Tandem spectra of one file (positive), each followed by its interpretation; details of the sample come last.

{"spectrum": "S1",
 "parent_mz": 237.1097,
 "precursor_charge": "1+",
 "peaks": [[66.0625,4.5],[79.0302,4.3],[123.0419,8.0,"C5H8NaO2+ loss of C6H10O2"],[159.8223,5.4],[179.0678,53.2,"C8H12NaO3+ loss of C3H6O"],[237.1101,100.0,"precursor"]]}
Annotation: Composition C11H18NaO4+; not identified further. RT = 11.8 min

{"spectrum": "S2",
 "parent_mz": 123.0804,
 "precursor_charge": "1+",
 "peaks": [[57.0705,1.4,"C4H9+ loss of C4H2O"],[67.0548,3.6,"C5H7+ loss of C3H4O"],[81.0703,4.7,"C6H9+ loss of C2H2O"],[82.0654,1.6],[83.0607,1.5],[95.0859,5.3,"C7H11+ loss of CO"],[95.9443,1.4],[123.0809,100.0,"precursor"]]}
Annotation: Ion C8H11O+, likely [M+H]+ of C8H10O; structure open. RT = 11.5 min.
Possible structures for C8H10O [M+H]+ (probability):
- 3,4-Xylenol, Cc1ccc(O)cc1C, p=0.08
- 2,6-Xylenol, Cc1cccc(C)c1O, p=0.06
- 4-Ethylphenol, CCc1ccc(O)cc1, p=0.05
- 2,4-dimethylphenol, Cc1ccc(O)c(C)c1, p=0.04
- 2,3-dimethylphenol, Cc1cccc(O)c1C, p=0.04
- none of these, p=0.73

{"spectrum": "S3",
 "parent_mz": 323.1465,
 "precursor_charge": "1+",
 "peaks": [[64.9819,5.8],[104.0485,6.9],[143.9111,6.8],[209.0796,7.4],[235.1304,16.5,"C12H20NaO3+ loss of C3H4O3"],[265.1048,29.3,"C12H18NaO5+ loss of C3H6O"],[277.1390,10.2],[323.1469,100.0,"precursor"]]}
Annotation: Ion C15H24NaO6+, likely [M+Na]+ of C15H24O6; structure open. RT = 11.5 min

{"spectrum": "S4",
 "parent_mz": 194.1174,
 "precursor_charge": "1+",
 "peaks": [[58.0656,15.8,"C3H8N+ loss of C8H8O2"],[64.9776,1.5],[84.9598,28.5],[102.9703,6.3],[106.9404,1.4],[107.0488,2.9,"C7H7O+ loss of C4H9NO"],[111.9682,1.7],[120.9811,2.5],[135.0441,57.3,"C8H7O2+ loss of C3H9N"],[136.0475,3.3],[141.9700,1.7],[150.0269,1.3],[170.9137,4.1],[170.9730,3.5],[188.9244,18.5],[194.1176,100.0,"precursor"]]}
Annotation: Composition C11H16NO2+; not identified further. RT = 12.3 min.
Possible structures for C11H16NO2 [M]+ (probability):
- (4-carboxyphenyl)methyl-trimethylazanium, C[N+](C)(C)Cc1ccc(C(=O)O)cc1, p=0.32
- (3-carboxyphenyl)methyl-trimethylazanium, C[N+](C)(C)Cc1cccc(C(=O)O)c1, p=0.05
- none of these, p=0.63

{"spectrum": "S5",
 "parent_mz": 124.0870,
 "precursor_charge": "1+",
 "peaks": [[67.0547,1.1,"C5H7+ loss of CH3N3"],[79.0548,1.0],[79.9316,0.6],[81.0703,2.0],[83.0607,4.5,"C4H7N2+ loss of C2H3N"],[84.0558,1.0,"C3H6N3+ loss of C3H4"],[95.0856,1.2],[107.0606,1.9,"C6H7N2+ loss of NH3"],[124.0871,100.0,"precursor"]]}
Annotation: Composition C6H10N3+; not identified further. RT = 10.1 min

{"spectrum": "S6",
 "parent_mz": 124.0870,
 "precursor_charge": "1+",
 "peaks": [[52.0206,0.9],[67.0546,1.7,"C5H7+ loss of CH3N3"],[81.0700,2.3],[83.0608,5.7,"C4H7N2+ loss of C2H3N"],[92.0331,1.1],[95.0857,2.1],[104.8870,1.2],[107.0603,1.4,"C6H7N2+ loss of NH3"],[110.9456,1.1],[124.0871,100.0,"precursor"]]}
Annotation: Composition C6H10N3+; not identified further. RT = 11.5 min

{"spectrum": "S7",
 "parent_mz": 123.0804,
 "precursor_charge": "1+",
 "peaks": [[67.0545,3.4,"C5H7+ loss of C3H4O"],[81.0701,5.5,"C6H9+ loss of C2H2O"],[83.0604,2.4],[91.1049,1.2],[94.0647,1.2],[95.0857,4.6,"C7H11+ loss of CO"],[105.0700,1.9,"C8H9+ loss of H2O"],[123.0804,100.0,"precursor"]]}
Annotation: Composition C8H11O+; not identified further. RT = 11.0 min

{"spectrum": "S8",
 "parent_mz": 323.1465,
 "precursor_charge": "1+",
 "peaks": [[69.1027,2.8],[123.0415,9.2,"C5H8NaO2+"],[177.0889,6.0,"C9H14NaO2+ loss of C6H10O4"],[179.0678,7.5,"C8H12NaO3+ loss of C7H12O3"],[193.0836,8.5,"C9H14NaO3+ loss of C6H10O3"],[209.0785,13.7,"C9H14NaO4+ loss of C6H10O2"],[235.1299,11.3,"C12H20NaO3+ loss of C3H4O3"],[237.1097,5.2,"C11H18NaO4+ loss of C4H6O2"],[263.2946,3.8],[265.1049,21.9,"C12H18NaO5+ loss of C3H6O"],[323.1473,100.0,"precursor"]]}
Annotation: Ion C15H24NaO6+, likely [M+Na]+ of C15H24O6; structure open. RT = 8.5 min

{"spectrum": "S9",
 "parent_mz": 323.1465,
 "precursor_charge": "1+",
 "peaks": [[193.0835,5.0,"C9H14NaO3+ loss of C6H10O3"],[209.0791,5.4,"C9H14NaO4+ loss of C6H10O2"],[235.1304,11.5,"C12H20NaO3+ loss of C3H4O3"],[262.3256,5.6],[265.1048,13.2,"C12H18NaO5+ loss of C3H6O"],[323.1471,100.0,"precursor"]]}
Annotation: Composition C15H24NaO6+; not identified further. RT = 11.0 min

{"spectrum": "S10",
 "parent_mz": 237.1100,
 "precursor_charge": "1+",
 "peaks": [[50.9988,5.5],[79.9230,7.5],[123.0415,17.8,"C5H8NaO2+ loss of C6H10O2"],[137.0960,11.2,"C9H13O+ loss of C2H5NaO3"],[179.0679,46.9,"C8H12NaO3+ loss of C3H6O"],[179.7850,7.0],[237.1106,100.0,"precursor"]]}
Annotation: Composition C11H18NaO4+; not identified further. RT = 9.2 min

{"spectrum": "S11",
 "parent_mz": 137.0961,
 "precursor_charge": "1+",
 "peaks": [[52.0127,3.9],[55.9349,11.1],[67.0546,21.0,"C5H7+ loss of C4H6O"],[81.0701,16.4,"C6H9+ loss of C3H4O"],[95.0605,7.5],[95.0857,28.5,"C7H11+ loss of C2H2O"],[97.0643,5.8,"C6H9O+ loss of C3H4"],[109.0649,12.5,"C7H9O+ loss of C2H4"],[109.0764,6.4],[109.1012,22.9,"C8H13+ loss of CO"],[119.0856,7.1,"C9H11+ loss of H2O"],[122.0728,6.1,"C8H10O+•"],[128.9508,11.2],[137.0961,100.0,"precursor"]]}
Annotation: Composition C9H13O+; not identified further. RT = 8.7 min

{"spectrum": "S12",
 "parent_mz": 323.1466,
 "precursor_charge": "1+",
 "peaks": [[121.0625,3.5,"C6H10NaO+"],[123.0418,11.9,"C5H8NaO2+"],[177.0891,8.4,"C9H14NaO2+ loss of C6H10O4"],[193.0844,6.1,"C9H14NaO3+ loss of C6H10O3"],[209.0787,7.2,"C9H14NaO4+ loss of C6H10O2"],[235.1308,15.2,"C12H20NaO3+ loss of C3H4O3"],[237.1103,3.9,"C11H18NaO4+ loss of C4H6O2"],[265.1048,29.4,"C12H18NaO5+ loss of C3H6O"],[307.0878,3.4],[323.1470,100.0,"precursor"]]}
Annotation: Ion C15H24NaO6+, likely [M+Na]+ of C15H24O6; structure open. RT = 9.0 min

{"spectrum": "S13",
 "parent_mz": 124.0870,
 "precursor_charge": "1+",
 "peaks": [[81.0702,1.9],[82.0652,0.8,"C5H8N+ loss of CH2N2"],[83.0605,7.0,"C4H7N2+ loss of C2H3N"],[95.0858,1.5],[107.0604,1.3,"C6H7N2+ loss of NH3"],[107.0854,1.5],[108.0560,1.2,"C5H6N3+ loss of CH4"],[124.0871,100.0,"precursor"]]}
Annotation: Composition C6H10N3+; not identified further. RT = 10.6 min

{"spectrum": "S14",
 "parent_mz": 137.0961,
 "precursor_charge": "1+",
 "peaks": [[55.9351,4.7],[67.0547,13.7,"C5H7+ loss of C4H6O"],[81.0703,9.8,"C6H9+ loss of C3H4O"],[88.1192,4.4],[95.0853,25.4,"C7H11+ loss of C2H2O"],[109.0650,10.2,"C7H9O+ loss of C2H4"],[109.1012,19.5,"C8H13+ loss of CO"],[128.9510,6.4],[137.0963,100.0,"precursor"]]}
Annotation: Composition C9H13O+; not identified further. RT = 9.3 min

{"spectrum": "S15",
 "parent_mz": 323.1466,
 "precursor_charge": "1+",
 "peaks": [[119.9196,5.1],[123.0419,7.1,"C5H8NaO2+"],[177.0888,6.9,"C9H14NaO2+ loss of C6H10O4"],[209.0795,7.6,"C9H14NaO4+ loss of C6H10O2"],[235.1303,17.3,"C12H20NaO3+ loss of C3H4O3"],[265.1050,36.1,"C12H18NaO5+ loss of C3H6O"],[301.1958,5.5],[323.1471,100.0,"precursor"]]}
Annotation: Ion C15H24NaO6+, likely [M+Na]+ of C15H24O6; structure open. RT = 9.5 min

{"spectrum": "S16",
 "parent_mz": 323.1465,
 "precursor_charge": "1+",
 "peaks": [[83.9649,4.9],[123.0419,9.1,"C5H8NaO2+"],[170.9884,6.4],[209.0779,9.2,"C9H14NaO4+ loss of C6H10O2"],[234.7437,5.6],[235.1310,13.1,"C12H20NaO3+ loss of C3H4O3"],[265.1040,21.7,"C12H18NaO5+ loss of C3H6O"],[314.8259,6.5],[323.1471,100.0,"precursor"]]}
Annotation: Ion C15H24NaO6+, likely [M+Na]+ of C15H24O6; structure open. RT = 10.5 min.
Possible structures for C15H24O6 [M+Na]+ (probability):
- C=CCOC1C(C2COC(C)(C)O2)OC2OC(C)(C)OC21, p=0.06
- C=CCC1(O)C(C2COC(C)(C)O2)OC2OC(C)(C)OC21, p=0.06
- C=CC1(O)C2OC(C)(C)OC2OC1(C)C1COC(C)(C)O1, p=0.03
- none of these, p=0.85

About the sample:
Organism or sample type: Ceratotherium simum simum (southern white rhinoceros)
MS platform: Q Exactive
Material: feces
Extract: methanol-water (1:1)
Latitude and longitude as deposited: 32.88 N, 117.23 W
Setting: zoo
Method: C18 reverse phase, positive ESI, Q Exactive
Sex: female
Health: healthy
Data set: SD Zoo - Rhino fecal samples 2019
Tags: Rhino, fecal
